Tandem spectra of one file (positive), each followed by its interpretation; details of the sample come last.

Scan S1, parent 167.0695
strong (>30%): 107.085 69.070 [C5H9+ loss of C4H2O3] 121.101 43.018 [C2H3O+ loss of C7H8O2] 55.054 [C4H7+ loss of C5H4O3] 109.064 [C7H9O+ loss of C2H2O2] 149.096 73.065 105.033 [C7H5O+ loss of C2H6O2] 149.044 83.085 [C6H11+ loss of C3O3] 93.070 [C7H9+ loss of C2H2O3] 125.096
medium (5-30%): 149.132 97.101 81.070 [C6H9+ loss of C3H2O3] 59.049 [C3H7O+ loss of C6H4O2] 167.070 [C9H11O3+ (precursor)]
Annotation: Likely formula C9H10O3 ([M+H]+, ion C9H11O3+). Estimated probability 0.98. RT = 34.5 min

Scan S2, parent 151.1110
strong (>30%): 109.064 [C7H9O+ loss of C3H6] 151.111 [C10H15O+ (precursor)] 45.033 [C2H5O+ loss of C8H10] 43.018 [C2H3O+ loss of C8H12] 107.085 [C8H11+ loss of C2H4O] 109.101 [C8H13+ loss of C2H2O] 93.070 [C7H9+ loss of C3H6O]
medium (5-30%): 89.059 59.049 [C3H7O+ loss of C7H8] 95.049 [C6H7O+ loss of C4H8] 81.070 [C6H9+ loss of C4H6O] 123.116 [C9H15+ loss of CO] 95.085 [C7H11+ loss of C3H4O] 123.080 [C8H11O+ loss of C2H4] 135.116 133.101 [C10H13+ loss of H2O] 110.067 97.064 [C6H9O+ loss of C4H6]
Annotation: Composition C10H15O+; not identified further. Estimated probability 1.00. RT = 34.5 min

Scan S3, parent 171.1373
strong (>30%): 67.054 [C5H7+ loss of C5H12O2] 95.049
medium (5-30%): 113.059 [C6H9O2+ loss of C4H10] 155.106 [C9H15O2+ loss of CH4] 95.085 [C7H11+ loss of C3H8O2] 69.070 [C5H9+ loss of C5H10O2] 109.101 [C8H13+ loss of C2H6O2] 93.070 [C7H9+ loss of C3H10O2] 60.044 43.018 [C2H3O+ loss of C8H16O] 57.070 [C4H9+ loss of C6H10O2] 131.085 155.070 59.049 [C3H7O+ loss of C7H12O] 73.028 [C3H5O2+ loss of C7H14] 145.101 127.075 [C7H11O2+ loss of C3H8] 57.033 [C3H5O+ loss of C7H14O]
Annotation: Likely formula C10H18O2 ([M+H]+, ion C10H19O2+). Estimated probability 0.96. RT = 34.5 min

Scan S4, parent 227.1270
strong (>30%): 57.070 [C4H9+ loss of C8H10O4] 69.070 [C5H9+ loss of C7H10O4] 191.106 [C12H15O2+ loss of 2 H2O] 209.117 [C12H17O3+ loss of H2O] 121.101 [C9H13+ loss of C3H6O4] 141.091 [C8H13O2+ loss of C4H6O2] 83.085 [C6H11+ loss of C6H8O4] 95.085 [C7H11+ loss of C5H8O4] 86.060 109.101 [C8H13+ loss of C4H6O4] 55.054 [C4H7+ loss of C8H12O4] 107.085 [C8H11+ loss of C4H8O4] 163.111 [C11H15O+ loss of CH2O2 + H2O] 97.101 [C7H13+ loss of C5H6O4] 123.080 [C8H11O+ loss of C4H8O3] 125.096 [C8H13O+ loss of C4H6O3] 81.070 [C6H9+ loss of C6H10O4] 71.049 [C4H7O+ loss of C8H12O3]
Annotation: Likely formula C12H18O4 ([M+H]+, ion C12H19O4+). Estimated probability 0.94. RT = 34.5 min

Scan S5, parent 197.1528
strong (>30%): 69.070 [C5H9+ loss of C7H12O2] 111.116 [C8H15+ loss of C4H6O2] 57.070 [C4H9+ loss of C8H12O2]
medium (5-30%): 83.085 [C6H11+ loss of C6H10O2] 71.049 [C4H7O+ loss of C8H14O] 55.054 [C4H7+ loss of C8H14O2] 97.101 [C7H13+ loss of C5H8O2] 181.122 [C11H17O2+ loss of CH4] 93.070 [C7H9+ loss of C5H12O2] 107.085 [C8H11+ loss of C4H10O2] 121.101 [C9H13+ loss of C3H8O2] 181.158 60.044 95.085 [C7H11+ loss of C5H10O2] 157.101 163.148 105.069 [C8H9+ loss of C4H12O2] 123.116 [C9H15+ loss of C3H6O2]
Annotation: Likely formula C12H20O2 ([M+H]+, ion C12H21O2+). Estimated probability 0.83. RT = 34.6 min

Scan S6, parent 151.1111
strong (>30%): 109.064 [C7H9O+ loss of C3H6] 151.111 [C10H15O+ (precursor)] 45.033 [C2H5O+ loss of C8H10] 43.018 [C2H3O+ loss of C8H12] 107.085 [C8H11+ loss of C2H4O] 109.101 [C8H13+ loss of C2H2O] 89.059
medium (5-30%): 93.070 [C7H9+ loss of C3H6O] 59.049 [C3H7O+ loss of C7H8] 81.070 [C6H9+ loss of C4H6O] 123.116 [C9H15+ loss of CO] 95.049 [C6H7O+ loss of C4H8] 95.085 [C7H11+ loss of C3H4O] 123.080 [C8H11O+ loss of C2H4] 135.116 110.067 133.101 [C10H13+ loss of H2O] 125.059
Annotation: Composition C10H15O+; not identified further. Estimated probability 1.00. RT = 34.6 min

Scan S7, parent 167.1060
strong (>30%): 167.106 [C10H15O2+ (precursor)] 107.085 [C8H11+ loss of C2H4O2]
medium (5-30%): 69.070 [C5H9+ loss of C5H6O2] 121.101 [C9H13+ loss of CH2O2] 43.018 [C2H3O+ loss of C8H12O] 55.054 [C4H7+ loss of C6H8O2] 109.064 [C7H9O+ loss of C3H6O] 149.096 [C10H13O+ loss of H2O] 105.033 [C7H5O+ loss of C3H10O] 73.065 [C4H9O+ loss of C6H6O] 149.044 83.085 [C6H11+ loss of C4H4O2] 125.096 [C8H13O+ loss of C2H2O] 149.132 93.070 [C7H9+ loss of C3H6O2] 59.049 [C3H7O+ loss of C7H8O] 97.101 [C7H13+ loss of C3H2O2] 81.070 [C6H9+ loss of C4H6O2]
Annotation: Composition C10H15O2+; not identified further. Estimated probability 1.00. RT = 34.6 min

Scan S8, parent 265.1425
strong (>30%): 87.044 [C4H7O2+ loss of C11H14O2] 59.049 [C3H7O+] 73.028 [C3H5O2+ loss of C12H16O2] 101.059 [C5H9O2+ loss of C10H12O2] 115.075 [C6H11O2+ loss of C9H10O2] 247.132 [C15H19O3+ loss of H2O]
medium (5-30%): 265.142 [C15H21O4+ (precursor)] 152.027 177.091 [C11H13O2+ loss of C4H8O2] 89.023 [C3H5O3+ loss of C12H16O] 219.047 57.070 [C4H9+] 205.122 [C13H17O2+ loss of C2H4O2] 167.055 219.137 [C14H19O2+ loss of CH2O2] 97.064 [C6H9O+ loss of C9H12O3] 161.096 [C11H13O+ loss of C4H8O3] 137.096 [C9H13O+ loss of C6H8O3]
Annotation: Composition C15H21O4+; not identified further. Estimated probability 1.00. RT = 34.6 min

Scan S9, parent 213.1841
strong (>30%): 57.070 [C4H9+ loss of C9H16O2] 195.137 141.000 158.027 139.075 86.060 69.070 [C5H9+ loss of C8H16O2]
medium (5-30%): 95.085 [C7H11+ loss of C6H14O2] 213.184 [C13H25O2+ (precursor)] 83.085 [C6H11+ loss of C7H14O2] 127.075 [C7H11O2+ loss of C6H14] 97.101 [C7H13+ loss of C6H12O2] 107.085 [C8H11+ loss of C5H14O2] 109.101 [C8H13+ loss of C5H12O2] 81.070 [C6H9+ loss of C7H16O2] 121.101 71.049 [C4H7O+ loss of C9H18O] 111.080 [C7H11O+ loss of C6H14O]
Annotation: Likely formula C13H24O2 ([M+H]+, ion C13H25O2+). Estimated probability 0.99. RT = 34.6 min

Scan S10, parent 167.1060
strong (>30%): 167.106 [C10H15O2+ (precursor)] 107.085 [C8H11+ loss of C2H4O2] 121.101 [C9H13+ loss of CH2O2] 69.070 [C5H9+ loss of C5H6O2]
medium (5-30%): 43.018 [C2H3O+ loss of C8H12O] 149.096 [C10H13O+ loss of H2O] 55.054 [C4H7+ loss of C6H8O2] 109.064 [C7H9O+ loss of C3H6O] 73.065 [C4H9O+ loss of C6H6O] 83.085 [C6H11+ loss of C4H4O2] 105.033 [C7H5O+ loss of C3H10O] 149.044 93.070 [C7H9+ loss of C3H6O2] 125.096 [C8H13O+ loss of C2H2O] 149.132 81.070 [C6H9+ loss of C4H6O2] 97.101 [C7H13+ loss of C3H2O2] 59.049 [C3H7O+ loss of C7H8O]
Annotation: Composition C10H15O2+; not identified further. Estimated probability 1.00. RT = 34.6 min

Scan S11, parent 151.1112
strong (>30%): 109.064 [C7H9O+ loss of C3H6] 151.111 [C10H15O+ (precursor)] 45.033 [C2H5O+ loss of C8H10] 43.018 [C2H3O+ loss of C8H12] 107.085 [C8H11+ loss of C2H4O] 109.101 [C8H13+ loss of C2H2O] 89.059 93.070 [C7H9+ loss of C3H6O]
medium (5-30%): 59.049 [C3H7O+ loss of C7H8] 81.070 [C6H9+ loss of C4H6O] 123.116 [C9H15+ loss of CO] 95.049 [C6H7O+ loss of C4H8] 95.085 [C7H11+ loss of C3H4O] 123.080 [C8H11O+ loss of C2H4] 135.116 110.067 133.101 [C10H13+ loss of H2O] 125.059
Annotation: Composition C10H15O+; not identified further. Estimated probability 1.00. RT = 34.6 min

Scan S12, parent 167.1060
strong (>30%): 167.106 [C10H15O2+ (precursor)] 107.085 [C8H11+ loss of C2H4O2] 121.101 [C9H13+ loss of CH2O2] 69.070 [C5H9+ loss of C5H6O2]
medium (5-30%): 43.018 [C2H3O+ loss of C8H12O] 149.096 [C10H13O+ loss of H2O] 55.054 [C4H7+ loss of C6H8O2] 109.064 [C7H9O+ loss of C3H6O] 73.065 [C4H9O+ loss of C6H6O] 105.033 [C7H5O+ loss of C3H10O] 149.044 83.085 [C6H11+ loss of C4H4O2] 125.096 [C8H13O+ loss of C2H2O] 93.070 [C7H9+ loss of C3H6O2] 97.101 [C7H13+ loss of C3H2O2] 59.049 [C3H7O+ loss of C7H8O] 81.070 [C6H9+ loss of C4H6O2] 149.132
Annotation: Composition C10H15O2+; not identified further. Estimated probability 1.00. RT = 34.6 min

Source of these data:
Source: Archangium primigenium
MS platform: Orbitrap Fusion
Method: Orbitrap Fusion
Title: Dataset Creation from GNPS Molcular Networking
Keywords: Archangium
Accession: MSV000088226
